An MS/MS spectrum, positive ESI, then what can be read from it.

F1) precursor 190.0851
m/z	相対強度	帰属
142.0650	17	C10H8N+ loss of CH4O2
140.0582	7
131.0666	12
130.0650	100	C9H8N+ loss of C2H4O2
129.0568	6
128.0498	7	C9H6N+ loss of C2H6O2
115.0557	29
106.0697	7
104.0541	8
103.0563	14
Interpretation: Likely formula C11H11NO2 ([M+H]+, ion C11H12NO2+). Elutes at 268 s.

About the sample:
Species: Homo sapiens
Acquired on: maXis
Study design: Sputum from cystic fibrosis patients was cultured at different pH values (5 to 8.5) to see how pH changes the sputum metabolome. Each patient sample is compared across the pH series, with uncultured sputum and a control series (Con) also included.
Sample: material: cystic fibrosis sputum; clinical group: cystic fibrosis; dose: pH 7.5; treatment: culture in medium at set pH
Study: WinCF pH Experiment Dec 2015
